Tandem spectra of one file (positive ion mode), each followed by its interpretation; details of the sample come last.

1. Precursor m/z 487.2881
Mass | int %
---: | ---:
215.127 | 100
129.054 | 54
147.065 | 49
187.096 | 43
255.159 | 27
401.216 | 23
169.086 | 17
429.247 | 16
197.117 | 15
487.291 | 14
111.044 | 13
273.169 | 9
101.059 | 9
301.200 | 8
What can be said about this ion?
Best ion formula, uncertain: C25H43O9+. RT = 15.0 min.
Assigned peaks: m/z 101.059 C5H9O2+; m/z 111.044 C6H7O2+; m/z 129.054 C6H9O3+; m/z 147.065 C6H11O4+; m/z 169.086 C9H13O3+; m/z 187.096 C9H15O4+; m/z 197.117 C11H17O3+; m/z 215.127 C11H19O4+; m/z 255.159 C14H23O4+; m/z 273.169 C14H25O5+; m/z 301.200 C16H29O5+; m/z 401.216 C20H33O8+ (loss of C5H10O); m/z 429.247 C22H37O8+ (loss of C3H6O); m/z 487.291 precursor

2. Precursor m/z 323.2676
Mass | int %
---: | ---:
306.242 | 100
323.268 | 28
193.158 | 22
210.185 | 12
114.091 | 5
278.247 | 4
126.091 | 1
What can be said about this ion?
Ion formula C19H35N2O2+; adduct and structure open. RT = 15.1 min.
Assigned peaks: m/z 114.091 C6H12NO+; m/z 193.158 C13H21O+; m/z 210.185 C13H24NO+; m/z 306.242 C19H32NO2+ (loss of NH3); m/z 323.268 precursor

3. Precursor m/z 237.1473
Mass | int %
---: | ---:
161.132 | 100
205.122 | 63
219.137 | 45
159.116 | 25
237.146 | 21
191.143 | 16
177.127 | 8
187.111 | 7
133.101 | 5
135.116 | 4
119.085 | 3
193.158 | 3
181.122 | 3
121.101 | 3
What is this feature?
Ion formula C14H21O3+; adduct and structure open. RT = 14.9 min.
Assigned peaks: m/z 133.101 C10H13+; m/z 135.116 C10H15+; m/z 159.116 C12H15+ (loss of C2H6O3); m/z 161.132 C12H17+ (loss of C2H4O3); m/z 177.127 C12H17O+ (loss of C2H4O2); m/z 187.111 C13H15O+ (loss of CH6O2); m/z 191.143 C13H19O+ (loss of CH2O2); m/z 205.122 C13H17O2+ (loss of CH4O); m/z 219.137 C14H19O2+ (loss of H2O); m/z 237.146 precursor

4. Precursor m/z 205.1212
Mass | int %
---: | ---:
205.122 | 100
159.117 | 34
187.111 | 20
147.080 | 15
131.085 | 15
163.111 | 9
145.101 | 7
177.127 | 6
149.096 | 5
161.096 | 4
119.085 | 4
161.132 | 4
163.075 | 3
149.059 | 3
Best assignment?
Ion formula C13H17O2+; adduct and structure open. Co-elutes with scan 3, which gives this ion as a fragment: possibly formed in the source. RT = 14.9 min.
Assigned peaks: m/z 119.085 C9H11+ (loss of C4H6O2); m/z 131.085 C10H11+ (loss of C3H6O2); m/z 145.101 C11H13+ (loss of C2H4O2); m/z 147.080 C10H11O+ (loss of C3H6O); m/z 149.059 C9H9O2+ (loss of C4H8); m/z 149.096 C10H13O+ (loss of C3H4O); m/z 159.117 C12H15+ (loss of CH2O2); m/z 161.096 C11H13O+ (loss of C2H4O); m/z 161.132 C12H17+ (loss of CO2); m/z 163.075 C10H11O2+ (loss of C3H6); m/z 163.111 C11H15O+ (loss of C2H2O); m/z 177.127 C12H17O+ (loss of CO); m/z 187.111 C13H15O+ (loss of H2O); m/z 205.122 precursor

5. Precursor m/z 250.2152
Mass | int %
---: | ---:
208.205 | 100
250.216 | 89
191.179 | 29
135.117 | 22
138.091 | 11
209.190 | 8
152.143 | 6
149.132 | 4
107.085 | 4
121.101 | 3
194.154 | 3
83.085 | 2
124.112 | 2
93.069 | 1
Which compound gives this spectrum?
Ion formula C16H28NO+; adduct and structure open. RT = 14.8 min.
Assigned peaks: m/z 135.117 C10H15+; m/z 138.091 C8H12NO+; m/z 149.132 C11H17+; m/z 152.143 C10H18N+ (loss of C6H10O); m/z 191.179 C14H23+ (loss of C2H5NO); m/z 208.205 C14H26N+ (loss of C2H2O); m/z 209.190 C14H25O+ (loss of C2H3N); m/z 250.216 precursor

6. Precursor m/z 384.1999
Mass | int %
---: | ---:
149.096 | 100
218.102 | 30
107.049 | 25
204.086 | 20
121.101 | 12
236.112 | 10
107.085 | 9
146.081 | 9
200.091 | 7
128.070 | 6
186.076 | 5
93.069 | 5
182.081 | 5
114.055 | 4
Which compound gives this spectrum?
Ion formula C19H30NO7+; adduct and structure open. RT = 14.7 min.
Assigned peaks: m/z 93.069 C7H9+; m/z 107.049 C7H7O+; m/z 107.085 C8H11+; m/z 121.101 C9H13+; m/z 128.070 C6H10NO2+; m/z 146.081 C6H12NO3+; m/z 149.096 C10H13O+; m/z 182.081 C9H12NO3+; m/z 186.076 C8H12NO4+; m/z 200.091 C9H14NO4+; m/z 204.086 C8H14NO5+; m/z 218.102 C9H16NO5+; m/z 236.112 C9H18NO6+

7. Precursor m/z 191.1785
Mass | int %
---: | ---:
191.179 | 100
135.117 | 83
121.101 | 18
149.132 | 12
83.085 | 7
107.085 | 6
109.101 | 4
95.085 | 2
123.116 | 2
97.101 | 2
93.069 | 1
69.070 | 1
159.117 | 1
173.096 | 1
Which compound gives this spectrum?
Ion formula C14H23+; adduct and structure open. RT = 14.8 min.
Assigned peaks: m/z 83.085 C6H11+; m/z 107.085 C8H11+ (loss of C6H12); m/z 109.101 C8H13+ (loss of C6H10); m/z 121.101 C9H13+ (loss of C5H10); m/z 135.117 C10H15+ (loss of C4H8); m/z 149.132 C11H17+ (loss of C3H6); m/z 191.179 precursor

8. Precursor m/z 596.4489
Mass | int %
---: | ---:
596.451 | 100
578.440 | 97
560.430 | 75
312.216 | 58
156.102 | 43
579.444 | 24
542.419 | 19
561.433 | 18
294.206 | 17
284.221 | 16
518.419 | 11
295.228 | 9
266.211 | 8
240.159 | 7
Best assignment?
Ion formula C34H62NO7+; adduct and structure open. RT = 15.1 min.
Assigned peaks: m/z 156.102 C8H14NO2+; m/z 240.159 C13H22NO3+; m/z 266.211 C16H28NO2+; m/z 284.221 C16H30NO3+; m/z 294.206 C17H28NO3+; m/z 312.216 C17H30NO4+; m/z 518.419 C32H56NO4+ (loss of C2H6O3); m/z 542.419 C34H56NO4+ (loss of 3 H2O); m/z 560.430 C34H58NO5+ (loss of 2 H2O); m/z 578.440 C34H60NO6+ (loss of H2O); m/z 596.451 precursor

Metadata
Source given for the study: environmental samples
MS platform: LTQ Orbitrap Elite
Material: bulk seawater dissolved organic matter
Extract: solid phase extraction, PPL 200 mg
Dataset: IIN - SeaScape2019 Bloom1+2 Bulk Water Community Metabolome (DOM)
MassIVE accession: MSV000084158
